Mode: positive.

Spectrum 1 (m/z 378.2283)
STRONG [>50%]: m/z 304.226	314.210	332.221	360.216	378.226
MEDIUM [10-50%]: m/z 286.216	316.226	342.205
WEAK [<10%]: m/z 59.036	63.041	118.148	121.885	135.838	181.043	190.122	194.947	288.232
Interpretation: Likely formula C21H31NO5 ([M+H]+, ion C21H32NO5+). Estimated probability 0.89. Observed at 53.9 min.
Fragment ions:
- 378.226 C21H32NO5+ (precursor)
- 360.216 C21H30NO4+ loss of H2O
- 342.205 C21H28NO3+ loss of 2 H2O
- 332.221 C20H30NO3+ loss of CH2O2
- 316.226 C20H30NO2+ loss of CH2O3
- 314.210 C20H28NO2+ loss of CH2O2 + H2O
- 304.226 C19H30NO2+ loss of C2H2O3
- 288.232 C19H30NO+ loss of C2H2O4
- 286.216 C19H28NO+ loss of C2H4O4

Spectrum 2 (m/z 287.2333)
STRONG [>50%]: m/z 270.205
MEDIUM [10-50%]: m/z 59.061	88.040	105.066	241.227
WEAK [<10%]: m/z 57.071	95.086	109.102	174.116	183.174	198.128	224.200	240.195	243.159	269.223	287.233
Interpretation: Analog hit: Asn-C12:0 | CCCCCCCCCCCC(=O)NC(CC(N)=O)C(=O)O | [M+H]+ | delta -27.9949 | -CO. Likely C15H30N2O3, observed as [M+H]+. The scaffold is a hypothesis. Observed at 54.4 min.
Fragment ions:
- 287.233 C15H31N2O3+ (precursor)
- 270.205 C15H28NO3+ loss of NH3
- 269.223 C15H29N2O2+ loss of H2O
- 183.174 C12H23O+
- 109.102 C8H13+
- 105.066 C3H9N2O2+
- 95.086 C7H11+
- 88.040 C3H6NO2+
- 59.061 C2H7N2+

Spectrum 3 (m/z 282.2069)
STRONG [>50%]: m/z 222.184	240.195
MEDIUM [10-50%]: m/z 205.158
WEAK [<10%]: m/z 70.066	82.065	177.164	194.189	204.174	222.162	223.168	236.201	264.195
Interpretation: Ion formula probably C16H28NO3+. Estimated probability 0.88. Observed at 54.5 min.
Fragment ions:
- 264.195 C16H26NO2+ loss of H2O
- 240.195 C14H26NO2+ loss of C2H2O
- 236.201 C15H26NO+ loss of CH2O2
- 223.168 C14H23O2+ loss of C2H5NO
- 222.184 C14H24NO+ loss of C2H4O2
- 205.158 C14H21O+ loss of C2H7NO2
- 194.189 C13H24N+ loss of C3H4O3
- 177.164 C13H21+
- 82.065 C5H8N+

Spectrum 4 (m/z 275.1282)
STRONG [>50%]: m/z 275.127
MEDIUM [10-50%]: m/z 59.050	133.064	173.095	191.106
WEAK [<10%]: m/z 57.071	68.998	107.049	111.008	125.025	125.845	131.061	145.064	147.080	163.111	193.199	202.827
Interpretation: The ion is C16H19O4+. Estimated probability 0.98. Observed at 55.1 min.
Fragment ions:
- 275.127 C16H19O4+ (precursor)
- 191.106 C12H15O2+ loss of C4H4O2
- 173.095 C12H13O+
- 163.111 C11H15O+
- 147.080 C10H11O+
- 145.064 C10H9O+
- 133.064 C9H9O+
- 111.008 C5H3O3+
- 107.049 C7H7O+
- 68.998 C3HO2+
- 59.050 C3H7O+
- 57.071 C4H9+

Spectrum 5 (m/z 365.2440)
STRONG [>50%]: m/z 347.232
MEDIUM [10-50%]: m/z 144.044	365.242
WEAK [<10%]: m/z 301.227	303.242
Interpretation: Likely formula C20H32N2O4 ([M+H]+, ion C20H33N2O4+). Estimated probability 0.94. Observed at 55.1 min.
Candidates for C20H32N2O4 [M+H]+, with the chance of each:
- O=C(O)C1CC(C2CC(C(=O)O)C3CCCCC3N2)NC2CCCCC21: 0.07
- O=C(O)CCCCCCCCCCCCCC(=O)Nc1ncccc1O (in silico): 0.04
- other: 0.89
Fragment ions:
- 365.242 C20H33N2O4+ (precursor)
- 347.232 C20H31N2O3+ loss of H2O
- 301.227 C19H29N2O+ loss of CH2O2 + H2O
- 144.044 C9H6NO+

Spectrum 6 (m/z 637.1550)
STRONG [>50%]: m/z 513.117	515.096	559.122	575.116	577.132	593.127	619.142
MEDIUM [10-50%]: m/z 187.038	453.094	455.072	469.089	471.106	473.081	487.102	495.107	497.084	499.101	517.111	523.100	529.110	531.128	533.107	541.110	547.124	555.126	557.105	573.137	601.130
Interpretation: Likely formula C32H28O14 ([M+H]+, ion C32H29O14+). Estimated probability 0.99. Observed at 56.2 min.
Fragment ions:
- 619.142 C32H27O13+ loss of H2O
- 601.130 C32H25O12+ loss of 2 H2O
- 593.127 C30H25O13+ loss of C2H4O
- 577.132 C30H25O12+ loss of C2H4O2
- 575.116 C30H23O12+ loss of C2H6O2
- 573.137 C31H25O11+ loss of CH2O2 + H2O
- 559.122 C30H23O11+ loss of C2H6O3
- 557.105 C30H21O11+ loss of C2H8O3
- 555.126 C31H23O10+ loss of CH6O4
- 547.124 C29H23O11+ loss of C3H6O3
- 541.110 C30H21O10+ loss of C2H8O4
- 533.107 C28H21O11+
- 531.128 C29H23O10+
- 529.110 C29H21O10+
- 523.100 C30H19O9+
- 517.111 C28H21O10+
- 515.096 C28H19O10+
- 513.117 C29H21O9+
- 499.101 C28H19O9+
- 495.107 C29H19O8+
- 487.102 C27H19O9+
- 471.106 C27H19O8+
- 469.089 C27H17O8+
- 453.094 C27H17O7+
- 187.038 C11H7O3+

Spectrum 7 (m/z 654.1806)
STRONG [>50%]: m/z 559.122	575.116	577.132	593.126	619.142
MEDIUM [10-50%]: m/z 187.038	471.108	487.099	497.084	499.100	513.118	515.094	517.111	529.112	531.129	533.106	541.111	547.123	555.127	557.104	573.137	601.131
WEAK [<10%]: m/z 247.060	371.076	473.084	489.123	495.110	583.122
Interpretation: Likely formula C32H28O14 ([M+NH4]+, ion C32H32NO14+). Estimated probability 0.99. Observed at 56.2 min.
Fragment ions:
- 619.142 C32H27O13+ loss of H2O + NH3
- 601.131 C32H25O12+ loss of 2 H2O + NH3
- 593.126 C30H25O13+ loss of C2H7NO
- 583.122 C32H23O11+ loss of H9NO3
- 577.132 C30H25O12+ loss of C2H7NO2
- 575.116 C30H23O12+ loss of C2H9NO2
- 573.137 C31H25O11+ loss of CH7NO3
- 559.122 C30H23O11+ loss of C2H9NO3
- 557.104 C30H21O11+ loss of C2H11NO3
- 555.127 C31H23O10+ loss of CH9NO4
- 547.123 C29H23O11+
- 541.111 C30H21O10+
- 533.106 C28H21O11+
- 531.129 C29H23O10+
- 529.112 C29H21O10+
- 517.111 C28H21O10+
- 513.118 C29H21O9+
- 489.123 C20H25O14+
- 473.084 C26H17O9+
- 471.108 C27H19O8+
- 371.076 C19H15O8+
- 247.060 C13H11O5+
- 187.038 C11H7O3+

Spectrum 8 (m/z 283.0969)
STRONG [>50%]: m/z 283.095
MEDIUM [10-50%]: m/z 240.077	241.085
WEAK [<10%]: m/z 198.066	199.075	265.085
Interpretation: The ion is C17H15O4+. Estimated probability 1.00. Observed at 56.3 min.
Fragment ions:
- 283.095 C17H15O4+ (precursor)
- 265.085 C17H13O3+ loss of H2O
- 241.085 C15H13O3+ loss of C2H2O
- 240.077 C15H12O3+•
- 199.075 C13H11O2+ loss of C4H4O2

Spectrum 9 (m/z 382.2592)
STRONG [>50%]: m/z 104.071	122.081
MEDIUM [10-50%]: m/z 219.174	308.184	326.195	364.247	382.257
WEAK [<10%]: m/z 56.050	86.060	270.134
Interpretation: Likely formula C21H35NO5 ([M+H]+, ion C21H36NO5+). Class: Benzene and substituted derivatives. Estimated probability 1.00. Observed at 56.4 min.
Candidates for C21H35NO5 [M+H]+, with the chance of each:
- CC(C)(C)c1cc(CCC(=O)NC(CO)(CO)CO)cc(C(C)(C)C)c1O (in silico): 0.20
- CC(C)(C)c1cc(CCC(=O)OCC(N)(CO)CO)cc(C(C)(C)C)c1O (in silico): 0.04
- other: 0.76
Fragment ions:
- 382.257 C21H36NO5+ (precursor)
- 364.247 C21H34NO4+ loss of H2O
- 326.195 C17H28NO5+ loss of C4H8
- 308.184 C17H26NO4+ loss of C4H10O
- 219.174 C15H23O+
- 122.081 C4H12NO3+
- 104.071 C4H10NO2+
- 86.060 C4H8NO+
- 56.050 C3H6N+

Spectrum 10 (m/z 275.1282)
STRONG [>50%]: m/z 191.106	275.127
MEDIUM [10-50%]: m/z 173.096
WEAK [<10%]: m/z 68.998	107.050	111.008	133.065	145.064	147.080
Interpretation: The ion is C16H19O4+. Estimated probability 1.00. Observed at 56.6 min.
Fragment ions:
- 275.127 C16H19O4+ (precursor)
- 191.106 C12H15O2+ loss of C4H4O2
- 173.096 C12H13O+
- 133.065 C9H9O+
- 111.008 C5H3O3+
- 107.050 C7H7O+

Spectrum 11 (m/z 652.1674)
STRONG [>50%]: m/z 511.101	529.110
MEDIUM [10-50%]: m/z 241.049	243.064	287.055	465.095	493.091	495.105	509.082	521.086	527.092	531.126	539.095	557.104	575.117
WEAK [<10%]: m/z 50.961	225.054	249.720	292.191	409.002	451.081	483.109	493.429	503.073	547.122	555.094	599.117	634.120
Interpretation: Likely formula C32H26O14 ([M+NH4]+, ion C32H30NO14+). Estimated probability 0.95. Observed at 56.8 min.
Candidates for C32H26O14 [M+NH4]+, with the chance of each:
- Actinorhodin, CC1OC(CC(=O)O)Cc2c1c(O)c1c(O)c(-c3cc(=O)c4c(=O)c5c(c(=O)c=4c3=O)C(C)OC(CC(=O)O)C5)cc(O)c1c2O: 0.22
- CC1OC(CC(=O)O)Cc2c1c(O)c1c(O)cc(-c3cc(=O)c4c(=O)c5c(c(=O)c=4c3=O)CC(CC(=O)O)OC5C)c(O)c1c2O: 0.09
- other: 0.69
Fragment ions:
- 599.117 C32H23O12+ loss of 2 H2O + NH3
- 575.117 C30H23O12+ loss of C2H7NO2
- 557.104 C30H21O11+ loss of C2H9NO3
- 555.094 C30H19O11+ loss of C2H11NO3
- 547.122 C29H23O11+
- 539.095 C30H19O10+
- 531.126 C29H23O10+
- 529.110 C29H21O10+
- 521.086 C30H17O9+
- 511.101 C29H19O9+
- 509.082 C21H19NO14+•
- 495.105 C29H19O8+
- 493.091 C29H17O8+
- 409.002 C16H9O13+
- 287.055 C15H11O6+
- 243.064 C14H11O4+
- 241.049 C14H9O4+
- 225.054 C14H9O3+

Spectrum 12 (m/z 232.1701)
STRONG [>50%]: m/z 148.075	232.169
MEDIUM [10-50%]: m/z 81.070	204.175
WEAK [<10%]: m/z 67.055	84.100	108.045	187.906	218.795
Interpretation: The ion is C15H22NO+. Estimated probability 1.00. Observed at 56.9 min.
Fragment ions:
- 232.169 C15H22NO+ (precursor)
- 204.175 C14H22N+ loss of CO
- 148.075 C9H10NO+ loss of C6H12
- 108.045 C6H6NO+
- 81.070 C6H9+
- 67.055 C5H7+

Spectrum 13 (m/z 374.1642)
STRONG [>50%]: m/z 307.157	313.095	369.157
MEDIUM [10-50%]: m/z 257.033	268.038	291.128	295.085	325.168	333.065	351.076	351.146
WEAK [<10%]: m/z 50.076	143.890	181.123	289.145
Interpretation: No annotation. Observed at 57.3 min.

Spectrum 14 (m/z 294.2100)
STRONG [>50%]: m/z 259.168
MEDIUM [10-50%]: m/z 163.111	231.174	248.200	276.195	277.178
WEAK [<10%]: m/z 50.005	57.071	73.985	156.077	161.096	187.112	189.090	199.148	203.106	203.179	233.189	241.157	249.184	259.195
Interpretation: No annotation. Observed at 57.4 min.

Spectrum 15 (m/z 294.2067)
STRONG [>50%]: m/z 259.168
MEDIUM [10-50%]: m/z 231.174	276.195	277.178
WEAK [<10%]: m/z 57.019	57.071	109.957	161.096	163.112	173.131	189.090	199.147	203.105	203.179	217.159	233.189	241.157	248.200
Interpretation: The ion is C17H28NO3+. Estimated probability 0.99. Observed at 57.5 min.
Fragment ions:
- 277.178 C17H25O3+ loss of NH3
- 276.195 C17H26NO2+ loss of H2O
- 259.168 C17H23O2+ loss of H2O + NH3
- 248.200 C16H26NO+ loss of CH2O2
- 231.174 C16H23O+ loss of CH5NO2
- 217.159 C15H21O+ loss of C2H7NO2
- 199.147 C15H19+ loss of C2H9NO3
- 163.112 C11H15O+
- 161.096 C11H13O+

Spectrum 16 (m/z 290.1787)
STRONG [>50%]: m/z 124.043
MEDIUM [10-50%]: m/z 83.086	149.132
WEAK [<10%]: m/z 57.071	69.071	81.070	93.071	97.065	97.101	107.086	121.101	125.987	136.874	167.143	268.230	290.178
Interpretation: The ion is C14H28NO3S+. Estimated probability 0.99. Observed at 57.5 min.
Fragment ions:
- 290.178 C14H28NO3S+ (precursor)
- 149.132 C11H17+
- 124.043 C3H10NO2S+
- 107.086 C8H11+
- 83.086 C6H11+
- 69.071 C5H9+

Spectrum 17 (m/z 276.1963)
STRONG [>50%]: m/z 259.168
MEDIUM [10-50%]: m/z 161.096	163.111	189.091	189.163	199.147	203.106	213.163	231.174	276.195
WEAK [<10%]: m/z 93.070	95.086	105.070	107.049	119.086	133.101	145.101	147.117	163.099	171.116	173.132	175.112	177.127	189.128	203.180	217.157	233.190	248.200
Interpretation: Ion formula probably C17H26NO2+. Estimated probability 0.56. Observed at 57.9 min.
Fragment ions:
- 276.195 C17H26NO2+ (precursor)
- 259.168 C17H23O2+ loss of NH3
- 248.200 C16H26NO+ loss of CO
- 233.190 C16H25O+ loss of HNCO
- 231.174 C16H23O+ loss of CH3NO
- 217.157 C15H21O+ loss of C2H5NO
- 213.163 C16H21+ loss of CH5NO2
- 203.180 C15H23+ loss of C2H3NO2
- 203.106 C13H15O2+ loss of C4H11N
- 199.147 C15H19+ loss of C2H7NO2
- 189.163 C14H21+ loss of C3H5NO2
- 189.128 C13H17O+ loss of C4H9NO
- 189.091 C12H13O2+ loss of C5H13N
- 177.127 C12H17O+ loss of C5H9NO
- 175.112 C12H15O+
- 173.132 C13H17+
- 171.116 C13H15+
- 163.111 C11H15O+
- 161.096 C11H13O+
- 147.117 C11H15+
- 145.101 C11H13+
- 133.101 C10H13+
- 119.086 C9H11+
- 107.049 C7H7O+
- 105.070 C8H9+
- 95.086 C7H11+
- 93.070 C7H9+

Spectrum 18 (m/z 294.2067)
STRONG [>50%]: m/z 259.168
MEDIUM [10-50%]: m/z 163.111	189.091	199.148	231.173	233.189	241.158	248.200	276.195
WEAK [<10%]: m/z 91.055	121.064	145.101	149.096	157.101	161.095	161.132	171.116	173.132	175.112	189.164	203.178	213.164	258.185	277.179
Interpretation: The ion is C17H28NO3+. Estimated probability 0.99. Observed at 57.9 min.
Fragment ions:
- 276.195 C17H26NO2+ loss of H2O
- 259.168 C17H23O2+ loss of H2O + NH3
- 258.185 C17H24NO+ loss of 2 H2O
- 248.200 C16H26NO+ loss of CH2O2
- 241.158 C17H21O+ loss of 2 H2O + NH3
- 233.189 C16H25O+ loss of CH3NO2
- 231.173 C16H23O+ loss of CH5NO2
- 213.164 C16H21+ loss of CH7NO3
- 199.148 C15H19+ loss of C2H9NO3
- 189.164 C14H21+
- 163.111 C11H15O+
- 145.101 C11H13+

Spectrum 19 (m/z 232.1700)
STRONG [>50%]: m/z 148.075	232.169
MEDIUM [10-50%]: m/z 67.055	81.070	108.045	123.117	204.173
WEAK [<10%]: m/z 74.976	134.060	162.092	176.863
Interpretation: The ion is C15H22NO+. Estimated probability 1.00. Observed at 58.6 min.
Fragment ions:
- 232.169 C15H22NO+ (precursor)
- 148.075 C9H10NO+ loss of C6H12
- 134.060 C8H8NO+ loss of C7H14
- 123.117 C9H15+
- 108.045 C6H6NO+
- 81.070 C6H9+
- 67.055 C5H7+

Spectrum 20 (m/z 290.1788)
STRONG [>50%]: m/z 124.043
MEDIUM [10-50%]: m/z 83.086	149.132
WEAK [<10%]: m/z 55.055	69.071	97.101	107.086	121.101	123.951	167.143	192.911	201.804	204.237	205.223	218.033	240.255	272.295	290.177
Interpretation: The ion is C14H28NO3S+. Estimated probability 0.99. Observed at 58.9 min.
Fragment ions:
- 290.177 C14H28NO3S+ (precursor)
- 149.132 C11H17+
- 124.043 C3H10NO2S+
- 107.086 C8H11+
- 83.086 C6H11+
- 69.071 C5H9+

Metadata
Species: Streptomyces coelicolor
MS platform: Diones UltiMate 3000
Preparation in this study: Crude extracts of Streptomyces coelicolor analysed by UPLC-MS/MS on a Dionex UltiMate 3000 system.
Dataset: Streptomyces data August 2019
Tags: Streptomyces
MassIVE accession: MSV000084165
